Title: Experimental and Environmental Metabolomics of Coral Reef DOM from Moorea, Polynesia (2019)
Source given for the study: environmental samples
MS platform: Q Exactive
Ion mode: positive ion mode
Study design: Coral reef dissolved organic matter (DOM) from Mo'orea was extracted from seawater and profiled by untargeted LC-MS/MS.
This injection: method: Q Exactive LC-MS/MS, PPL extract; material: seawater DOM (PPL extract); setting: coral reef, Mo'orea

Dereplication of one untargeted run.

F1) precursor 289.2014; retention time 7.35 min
ms2 = [(243.1384, 0.108), (239.1645, 0.329, "C14H23O3+"), (225.1284, 0.142), (221.1540, 1.000, "C14H21O2+"), (193.1589, 0.769, "C13H21O+"), (179.1434, 0.105, "C12H19O+"), (175.1484, 0.170, "C13H19+"), (155.1068, 0.161, "C9H15O2+"), (137.0962, 0.102, "C9H13O+"), (137.0599, 0.131, "C8H9O2+"), (129.0547, 0.188, "C6H9O3+"), (119.0857, 0.131, "C9H11+"), (113.0962, 0.169, "C7H13O+"), (111.0442, 0.116, "C6H7O2+"), (105.0700, 0.121, "C8H9+"), (99.0806, 0.125, "C6H11O+"), (97.0649, 0.125, "C6H9O+"), (95.0856, 0.199, "C7H11+"), (93.0700, 0.125, "C7H9+"), (85.1014, 0.165, "C6H13+"), (81.0701, 0.178, "C6H9+"), (79.0545, 0.136, "C6H7+")]
Assignment: C15H29O5+; most likely C15H28O5 as [M+H]+. No structure assigned.

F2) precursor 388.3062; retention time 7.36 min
ms2 = [(388.3067, 0.776, "C21H42NO5+ precursor"), (353.1589, 0.026), (339.1438, 0.025), (329.2329, 0.042, "C18H33O5+"), (321.1703, 0.017), (321.1336, 0.018), (311.2220, 0.073, "C18H31O4+"), (293.1386, 0.018), (209.1904, 0.032), (191.1797, 0.027), (144.1021, 0.019), (135.1170, 0.023), (121.1013, 0.026), (119.0858, 0.017), (109.1013, 0.031), (107.0857, 0.026), (102.1279, 0.023), (99.0442, 1.000, "C5H7O2+"), (95.0857, 0.025), (93.0700, 0.017), (85.0287, 0.594, "C4H5O2+"), (81.0701, 0.017)]
Assignment: Fragments are those of a acylcarnitine. Mass fits CAR 14:0;O, C21H41NO5, as [M+H]+.

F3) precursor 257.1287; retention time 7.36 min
ms2 = [(257.1290, 1.000, "C15H17N2O2+ precursor"), (242.1053, 0.479, "C14H14N2O2+•"), (241.0975, 0.076, "C14H13N2O2+"), (240.1024, 0.063, "C15H14NO2+"), (239.1644, 0.030), (239.1190, 0.051, "C15H15N2O+"), (229.1338, 0.677, "C14H17N2O+"), (229.0984, 0.341, "C13H13N2O2+"), (228.0892, 0.359, "C13H12N2O2+•"), (227.0818, 0.057, "C13H11N2O2+"), (221.1540, 0.061), (214.1073, 0.059), (213.1017, 0.032, "C13H13N2O+"), (213.0662, 0.054, "C12H9N2O2+"), (212.1074, 0.194, "C14H14NO+"), (201.1389, 0.087, "C13H17N2+"), (201.1027, 0.037, "C12H13N2O+"), (200.0943, 0.101, "C12H12N2O+•"), (197.0832, 0.061), (193.1591, 0.069), (187.0871, 0.032, "C11H11N2O+"), (184.1124, 0.080, "C13H14N+")]
Assignment: Composition C15H17N2O2+; not identified further.

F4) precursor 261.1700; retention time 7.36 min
ms2 = [(225.1485, 0.216, "C13H21O3+"), (211.1331, 0.677, "C12H19O3+"), (193.1225, 0.158, "C12H17O2+"), (179.1069, 0.340, "C11H15O2+"), (169.1225, 0.403, "C10H17O2+"), (165.1277, 1.000, "C11H17O+"), (151.1120, 0.657, "C10H15O+"), (147.1171, 0.182, "C11H15+"), (141.1275, 0.438, "C9H17O+"), (133.1013, 0.668, "C10H13+"), (131.1068, 0.206, "C7H15O2+"), (127.0391, 0.360, "C6H7O3+"), (119.0857, 0.096, "C9H11+"), (113.0962, 0.191, "C7H13O+"), (109.1013, 0.131, "C8H13+"), (105.0700, 0.155, "C8H9+"), (99.0806, 0.125, "C6H11O+"), (99.0442, 0.492, "C5H7O2+"), (95.0857, 0.232, "C7H11+"), (85.1014, 0.183, "C6H13+"), (81.0702, 0.140, "C6H9+"), (81.0338, 0.396, "C5H5O+")]
Assignment: C13H25O5+; most likely C13H24O5 as [M+H]+. No structure assigned.

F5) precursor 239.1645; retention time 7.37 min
ms2 = [(239.1642, 0.661, "C14H23O3+ precursor"), (221.1538, 0.707, "C14H21O2+"), (221.1183, 0.240), (207.1017, 0.222), (193.1589, 0.511, "C13H21O+"), (179.1069, 1.000, "C11H15O2+"), (175.1482, 0.192, "C13H19+"), (165.0912, 0.198, "C10H13O2+"), (161.0964, 0.561, "C11H13O+"), (155.1068, 0.278, "C9H15O2+"), (137.0963, 0.249, "C9H13O+"), (137.0600, 0.206, "C8H9O2+"), (135.1169, 0.308, "C10H15+"), (133.1013, 0.517, "C10H13+"), (123.0806, 0.336, "C8H11O+"), (119.0857, 0.345, "C9H11+"), (109.1013, 0.244, "C8H13+"), (107.0857, 0.390, "C8H11+"), (105.0700, 0.242, "C8H9+"), (97.0649, 0.214, "C6H9O+"), (95.0856, 0.286, "C7H11+"), (93.0700, 0.275, "C7H9+")]
Assignment: Composition C14H23O3+; not identified further.

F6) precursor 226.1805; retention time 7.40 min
ms2 = [(226.1803, 1.000, "C13H24NO2+ precursor"), (208.1697, 0.155, "C13H22NO+"), (198.1855, 0.110), (181.1589, 0.134, "C12H21O+"), (180.1749, 0.814, "C12H22N+"), (173.1327, 0.107, "C13H17+"), (163.1483, 0.393, "C12H19+"), (138.1279, 0.068, "C9H16N+"), (124.1123, 0.095, "C8H14N+"), (121.1013, 0.193, "C9H13+"), (114.0915, 0.065, "C6H12NO+"), (111.0806, 0.086, "C7H11O+"), (109.1013, 0.064, "C8H13+"), (107.0857, 0.227, "C8H11+"), (100.0758, 0.064, "C5H10NO+"), (97.1013, 0.190, "C7H13+"), (97.0650, 0.079, "C6H9O+"), (95.0857, 0.260, "C7H11+"), (93.0700, 0.133, "C7H9+"), (83.0858, 0.264, "C6H11+"), (81.0701, 0.305, "C6H9+"), (79.0545, 0.070, "C6H7+")]
Assignment: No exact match. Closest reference: Brassylic acid, O=C(O)CCCCCCCCCCCC(=O)O ([M+H-H2O]+ 227.1642), shifted by -0.9840 (+HN -O). That gives C13H24NO2+. Reads as O replaced by NH (such as acid to amide). The link is tentative.

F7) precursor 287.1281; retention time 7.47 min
ms2 = [(287.1271, 0.146, "C17H19O4+ precursor"), (269.1176, 0.204, "C17H17O3+"), (251.1069, 0.055, "C17H15O2+"), (241.1227, 0.233, "C16H17O2+"), (225.1277, 0.317, "C16H17O+"), (223.1122, 1.000, "C16H15O+"), (208.0885, 0.138, "C15H12O+•"), (207.1173, 0.047, "C16H15+"), (197.1326, 0.140, "C15H17+"), (197.0963, 0.052, "C14H13O+"), (195.1173, 0.055, "C15H15+"), (173.0600, 0.030), (171.0291, 0.026), (155.0857, 0.067, "C12H11+"), (149.0600, 0.215, "C9H9O2+"), (147.0443, 0.357, "C9H7O2+"), (143.0341, 0.065, "C6H7O4+"), (139.0028, 0.038), (129.0184, 0.049, "C5H5O4+"), (105.0701, 0.028), (93.0701, 0.026), (81.0702, 0.035)]
Assignment: Composition C17H19O4+; not identified further.

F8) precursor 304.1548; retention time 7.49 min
ms2 = [(304.1547, 0.052, "C17H22NO4+ precursor"), (287.1281, 0.693, "C17H19O4+"), (269.1175, 0.716, "C17H17O3+"), (251.1069, 0.041, "C17H15O2+"), (241.1225, 0.380, "C16H17O2+"), (225.1276, 0.477, "C16H17O+"), (223.1120, 1.000, "C16H15O+"), (208.0882, 0.050), (207.1170, 0.033), (197.1326, 0.165, "C15H17+"), (197.0962, 0.037), (195.1171, 0.031), (173.0600, 0.020), (161.0599, 0.012), (155.0856, 0.031), (149.0599, 0.164, "C9H9O2+"), (147.0442, 0.255, "C9H7O2+")]
Assignment: C17H22NO4+; most likely C17H18O4 as [M+NH4]+. No structure assigned.

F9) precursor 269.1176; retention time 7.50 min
ms2 = [(269.1169, 0.113, "C17H17O3+ precursor"), (251.1647, 0.060), (251.1072, 0.039), (241.1225, 0.055, "C16H17O2+"), (225.1278, 0.140, "C16H17O+"), (223.1122, 1.000, "C16H15O+"), (219.1384, 0.194), (208.0886, 0.240, "C15H12O+•"), (207.1174, 0.045, "C16H15+"), (197.1326, 0.045, "C15H17+"), (197.0964, 0.059, "C14H13O+"), (195.1174, 0.070, "C15H15+"), (191.1434, 0.038), (177.1275, 0.038), (177.0914, 0.037), (173.1328, 0.083), (173.0600, 0.040), (155.0856, 0.051, "C12H11+"), (149.0961, 0.037), (149.0600, 0.151, "C9H9O2+"), (147.0443, 0.342, "C9H7O2+"), (81.0701, 0.043, "C6H9+")]
Assignment: Composition C17H17O3+; not identified further.

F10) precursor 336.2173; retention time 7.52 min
ms2 = [(336.2175, 1.000, "C19H30NO4+ precursor"), (319.2844, 0.056), (319.1907, 0.071, "C19H27O4+"), (319.1538, 0.166), (301.2042, 0.241, "C19H27NO2+•"), (301.1487, 0.133), (291.1597, 0.314, "C17H23O4+"), (273.1839, 0.066), (273.1484, 0.201, "C17H21O3+"), (245.1541, 0.106, "C16H21O2+"), (227.1439, 0.060, "C16H19O+"), (223.1128, 0.067, "C16H15O+"), (215.1280, 0.251, "C11H19O4+"), (153.0912, 0.085, "C9H13O2+"), (151.0968, 0.184, "C6H15O4+"), (147.0654, 0.123, "C6H11O4+"), (133.0864, 0.056), (129.0548, 0.167, "C6H9O3+"), (111.0442, 0.167, "C6H7O2+"), (101.0599, 0.348, "C5H9O2+"), (89.0599, 0.240), (83.0494, 0.147, "C5H7O+")]
Assignment: Composition C19H30NO4+; not identified further.

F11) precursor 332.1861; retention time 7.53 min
ms2 = [(332.1865, 1.000, "C19H26NO4+ precursor"), (314.1792, 0.030), (297.1744, 0.043), (287.1283, 0.229, "C17H19O4+"), (279.1598, 0.035, "C16H23O4+"), (269.1176, 0.131, "C17H17O3+"), (265.1440, 0.098, "C15H21O4+"), (247.1329, 0.034, "C15H19O3+"), (241.1231, 0.097, "C16H17O2+"), (237.1490, 0.041, "C14H21O3+"), (233.1175, 0.089, "C14H17O3+"), (225.1285, 0.053, "C16H17O+"), (223.1127, 0.178, "C16H15O+"), (219.1383, 0.041, "C14H19O2+"), (199.0428, 0.033), (187.1128, 0.031, "C13H15O+"), (185.0271, 0.077), (158.1179, 0.032, "C8H16NO2+"), (149.0599, 0.053, "C9H9O2+"), (147.0443, 0.094, "C9H7O2+"), (123.0807, 0.031, "C8H11O+"), (93.0703, 0.031, "C7H9+")]
Assignment: Ion formula probably C19H26NO4+.

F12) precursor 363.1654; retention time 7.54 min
ms2 = [(345.1698, 0.045), (327.1588, 0.023), (317.1741, 0.019), (299.1643, 0.024), (289.1072, 0.021), (285.1346, 0.070, "C14H21O6+"), (267.1387, 0.020), (243.1383, 0.018), (243.1017, 0.018), (241.1427, 0.032), (229.0893, 0.033), (217.0346, 0.024), (185.0812, 0.064, "C9H13O4+"), (157.0135, 0.168, "C6H5O5+"), (149.0599, 0.018), (141.0548, 0.025), (139.0028, 0.090), (129.0184, 0.381, "C5H5O4+"), (115.0755, 1.000, "C6H11O2+"), (113.0235, 0.083, "C5H5O3+"), (111.0079, 0.023), (107.0857, 0.018)]
Assignment: C16H27O9+; most likely C16H26O9 as [M+H]+. No structure assigned.

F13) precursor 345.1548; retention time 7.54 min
ms2 = [(327.1602, 0.067), (299.1654, 0.092), (289.1075, 0.096), (285.1327, 0.363, "C14H21O6+"), (281.1538, 0.046), (243.1022, 0.086, "C15H15O3+"), (241.1437, 0.243, "C13H21O4+"), (229.0868, 0.139, "C14H13O3+"), (229.0705, 0.102, "C10H13O6+"), (204.1382, 0.039), (189.0549, 0.063, "C11H9O3+"), (169.0863, 0.048, "C9H13O3+"), (157.0135, 1.000, "C6H5O5+"), (151.0712, 0.041), (139.0755, 0.081, "C8H11O2+"), (139.0028, 0.574), (119.0857, 0.041, "C9H11+"), (113.0235, 0.942, "C5H5O3+"), (111.0078, 0.047, "C5H3O3+"), (109.1013, 0.043, "C8H13+"), (107.0856, 0.043, "C8H11+"), (85.0286, 0.136, "C4H5O2+")]
Assignment: Composition C16H25O8+; not identified further.

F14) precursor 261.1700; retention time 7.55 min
ms2 = [(243.1770, 0.013), (243.1381, 0.038), (243.1010, 0.013), (215.1437, 0.014), (201.1277, 0.013), (197.1328, 0.021), (179.1070, 0.016), (155.0857, 0.011), (151.1119, 0.011), (137.1327, 0.026), (133.1013, 0.016), (133.0497, 0.104, "C5H9O4+"), (129.1276, 0.135, "C8H17O+"), (115.0391, 1.000, "C5H7O3+"), (111.1170, 0.264, "C8H15+"), (105.0700, 0.020), (101.0599, 0.042, "C5H9O2+"), (101.0235, 0.090, "C4H5O3+"), (95.0857, 0.031), (87.0443, 0.068, "C4H7O2+"), (83.0858, 0.011), (81.0701, 0.024)]
Assignment: C13H25O5+; most likely C13H24O5 as [M+H]+. No structure assigned.
Candidates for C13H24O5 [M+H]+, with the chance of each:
0.16 COC(=O)CCC(=O)OCCCCCCCCO (in silico)
0.84 not listed

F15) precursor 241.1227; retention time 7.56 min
ms2 = [(241.1228, 0.518, "C16H17O2+ precursor"), (223.1688, 0.177), (223.1333, 0.266), (223.1122, 1.000, "C16H15O+"), (208.0886, 0.528, "C15H12O+•"), (197.1327, 0.182, "C15H17+"), (195.1172, 0.213, "C15H15+"), (181.1225, 0.137), (173.0600, 0.319, "C11H9O2+"), (163.1119, 0.135), (155.0857, 0.239, "C12H11+"), (149.0600, 0.621, "C9H9O2+"), (147.0443, 0.588, "C9H7O2+"), (145.1015, 0.109, "C11H13+"), (139.0755, 0.110, "C8H11O2+"), (135.1170, 0.112), (121.1014, 0.167, "C9H13+"), (109.1014, 0.114, "C8H13+"), (107.0857, 0.188, "C8H11+"), (95.0857, 0.166, "C7H11+"), (93.0700, 0.189, "C7H9+"), (81.0701, 0.135, "C6H9+")]
Assignment: Composition C16H17O2+; not identified further.

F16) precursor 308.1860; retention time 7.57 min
ms2 = [(308.1858, 0.062, "C17H26NO4+ precursor"), (291.1595, 1.000, "C17H23O4+"), (273.1489, 0.430, "C17H21O3+"), (255.1384, 0.026), (245.1540, 0.354, "C16H21O2+"), (229.1593, 0.013), (227.1434, 0.148, "C16H19O+"), (217.1591, 0.091, "C15H21O+"), (201.1639, 0.017), (199.1483, 0.035), (189.0912, 0.012), (177.0912, 0.021), (171.0806, 0.047), (165.0912, 0.018), (153.0912, 0.318, "C9H13O2+"), (151.0756, 0.114, "C9H11O2+"), (135.0806, 0.018), (125.0962, 0.012), (123.0804, 0.021), (107.0857, 0.040), (93.0700, 0.090, "C7H9+"), (81.0701, 0.016)]
Assignment: C17H26NO4+; most likely C17H22O4 as [M+NH4]+. No structure assigned.

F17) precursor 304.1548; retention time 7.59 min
ms2 = [(304.1544, 0.042, "C17H22NO4+ precursor"), (287.1281, 1.000, "C17H19O4+"), (269.1175, 0.618, "C17H17O3+"), (251.1069, 0.035), (241.1225, 0.475, "C16H17O2+"), (225.1276, 0.129, "C16H17O+"), (223.1120, 0.871, "C16H15O+"), (208.0883, 0.046), (207.1170, 0.016), (197.1326, 0.082, "C15H17+"), (197.0962, 0.023), (195.1169, 0.023), (173.0599, 0.044, "C11H9O2+"), (161.0598, 0.022), (155.0856, 0.016), (149.0598, 0.160, "C9H9O2+"), (147.0442, 0.553, "C9H7O2+"), (81.0700, 0.012)]
Assignment: C17H22NO4+; most likely C17H18O4 as [M+NH4]+. No structure assigned.

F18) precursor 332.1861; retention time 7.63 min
ms2 = [(332.1866, 1.000, "C19H26NO4+ precursor"), (314.1802, 0.034), (290.1603, 0.114), (287.1283, 0.228, "C17H19O4+"), (283.1183, 0.029), (269.1171, 0.098, "C17H17O3+"), (265.1438, 0.058, "C15H21O4+"), (241.1237, 0.072), (233.1178, 0.040, "C14H17O3+"), (225.1288, 0.034), (223.1130, 0.139, "C16H15O+"), (219.1379, 0.029, "C14H19O2+"), (216.0870, 0.032), (198.0759, 0.048, "C9H12NO4+"), (188.0921, 0.105, "C8H14NO4+"), (184.0607, 0.054, "C8H10NO4+"), (166.0504, 0.035, "C8H8NO3+"), (156.0658, 0.406, "C7H10NO3+"), (149.0600, 0.045, "C9H9O2+"), (147.0443, 0.076, "C9H7O2+"), (95.0857, 0.031, "C7H11+"), (81.0702, 0.036, "C6H9+")]
Assignment: Composition C19H26NO4+; not identified further.

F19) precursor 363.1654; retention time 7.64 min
ms2 = [(346.1599, 0.027), (345.1701, 0.027), (327.1595, 0.013), (299.1649, 0.017), (285.1481, 0.013), (243.0848, 0.018), (217.0349, 0.029), (203.0916, 0.029), (185.0812, 0.311, "C9H13O4+"), (157.1019, 0.012), (157.0135, 0.067, "C6H5O5+"), (147.0288, 0.018), (145.1015, 0.013), (139.0029, 0.041), (133.0863, 0.019), (129.0184, 1.000, "C5H5O4+"), (119.0857, 0.013), (115.0756, 0.590, "C6H11O2+"), (111.0078, 0.049, "C5H3O3+"), (109.0650, 0.013), (107.0857, 0.013), (93.0700, 0.012)]
Assignment: C16H27O9+; most likely C16H26O9 as [M+H]+. No structure assigned.

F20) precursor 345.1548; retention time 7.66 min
ms2 = [(327.1596, 0.011), (303.1443, 0.115, "C14H23O7+"), (285.1314, 0.015), (247.0816, 0.019), (229.0700, 0.012), (217.9939, 0.011), (217.0347, 0.051, "C8H9O7+"), (211.0605, 0.016), (204.1386, 0.011), (203.0916, 0.146, "C9H15O5+"), (201.0760, 0.087, "C9H13O5+"), (185.0811, 0.472, "C9H13O4+"), (183.0654, 0.015), (157.0135, 0.205, "C6H5O5+"), (155.0706, 0.017), (147.0290, 0.042, "C5H7O5+"), (139.0028, 0.107), (129.0184, 1.000, "C5H5O4+"), (115.0755, 0.115, "C6H11O2+"), (113.0235, 0.030), (111.0078, 0.043, "C5H3O3+")]
Assignment: Composition C16H25O8+; not identified further.

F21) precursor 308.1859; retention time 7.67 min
ms2 = [(308.1858, 0.134, "C17H26NO4+ precursor"), (291.1593, 0.999, "C17H23O4+"), (273.1487, 1.000, "C17H21O3+"), (255.1382, 0.076, "C17H19O2+"), (245.1539, 0.436, "C16H21O2+"), (229.1589, 0.029), (227.1433, 0.365, "C16H19O+"), (217.1590, 0.118, "C15H21O+"), (209.1328, 0.027), (201.1637, 0.032), (199.1482, 0.067, "C15H19+"), (189.0911, 0.016), (177.0911, 0.025), (173.0960, 0.032), (171.0805, 0.081), (165.0911, 0.022), (153.0911, 0.377, "C9H13O2+"), (151.0755, 0.162, "C9H11O2+"), (135.0805, 0.031), (123.0805, 0.031), (107.0856, 0.051, "C8H11+"), (93.0700, 0.109, "C7H9+")]
Assignment: C17H26NO4+; most likely C17H22O4 as [M+NH4]+. No structure assigned.

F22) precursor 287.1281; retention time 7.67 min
ms2 = [(287.1282, 0.169, "C17H19O4+ precursor"), (269.1173, 0.208, "C17H17O3+"), (251.1068, 0.045, "C17H15O2+"), (241.1226, 0.333, "C16H17O2+"), (225.1277, 0.121, "C16H17O+"), (223.1122, 1.000, "C16H15O+"), (213.1279, 0.018), (208.0885, 0.132, "C15H12O+•"), (207.1172, 0.039), (197.1326, 0.119, "C15H17+"), (197.0963, 0.053, "C14H13O+"), (195.1171, 0.055, "C15H15+"), (177.0914, 0.022), (173.0599, 0.064, "C11H9O2+"), (161.0600, 0.022), (155.0858, 0.040), (149.0599, 0.219, "C9H9O2+"), (147.0443, 0.681, "C9H7O2+"), (105.0700, 0.026), (95.0856, 0.023), (93.0700, 0.034), (81.0701, 0.034)]
Assignment: Composition C17H19O4+; not identified further.

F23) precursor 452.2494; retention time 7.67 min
ms2 = [(345.1545, 0.012), (317.1596, 0.037), (303.1440, 0.058, "C14H23O7+"), (273.0970, 0.044), (271.0815, 0.010), (243.0865, 0.080, "C11H15O6+"), (217.0345, 0.150, "C8H9O7+"), (211.0603, 0.018), (203.0914, 0.108, "C9H15O5+"), (201.0758, 0.023), (185.0809, 0.510, "C9H13O4+"), (157.0133, 0.144, "C6H5O5+"), (147.0287, 0.020), (139.0027, 0.081), (133.0860, 0.044, "C6H13O3+"), (129.0182, 1.000, "C5H5O4+"), (115.0754, 0.628, "C6H11O2+"), (111.0077, 0.045, "C5H3O3+")]
Assignment: C20H38NO10+; most likely C20H34O10 as [M+NH4]+. No structure assigned.

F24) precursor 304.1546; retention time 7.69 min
ms2 = [(304.1545, 0.062, "C17H22NO4+ precursor"), (287.1280, 0.876, "C17H19O4+"), (269.1174, 0.869, "C17H17O3+"), (251.1068, 0.070, "C17H15O2+"), (241.1224, 0.491, "C16H17O2+"), (225.1275, 0.129, "C16H17O+"), (223.1120, 1.000, "C16H15O+"), (213.1275, 0.011), (208.0883, 0.052), (207.1170, 0.032), (197.1325, 0.140, "C15H17+"), (197.0962, 0.043, "C14H13O+"), (195.1169, 0.036), (173.0598, 0.042, "C11H9O2+"), (161.0598, 0.021), (155.0856, 0.020), (149.0598, 0.149, "C9H9O2+"), (147.0441, 0.553, "C9H7O2+"), (81.0701, 0.012)]
Assignment: C17H22NO4+; most likely C17H18O4 as [M+NH4]+. No structure assigned.

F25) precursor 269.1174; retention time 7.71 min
ms2 = [(269.1172, 0.161, "C17H17O3+ precursor"), (251.1070, 0.062, "C17H15O2+"), (241.1226, 0.074, "C16H17O2+"), (237.1124, 0.071), (225.1275, 0.027), (223.1121, 1.000, "C16H15O+"), (219.1021, 0.047, "C13H15O3+"), (208.0885, 0.283, "C15H12O+•"), (207.1175, 0.040, "C16H15+"), (197.1328, 0.042, "C15H17+"), (197.0963, 0.066, "C14H13O+"), (195.1171, 0.097, "C15H15+"), (191.1069, 0.040), (177.0913, 0.023), (173.0599, 0.076, "C11H9O2+"), (155.0857, 0.027), (149.0964, 0.025), (149.0599, 0.129, "C9H9O2+"), (147.0443, 0.593, "C9H7O2+"), (125.0962, 0.050), (99.0442, 0.028), (81.0701, 0.033)]
Assignment: Composition C17H17O3+; not identified further.
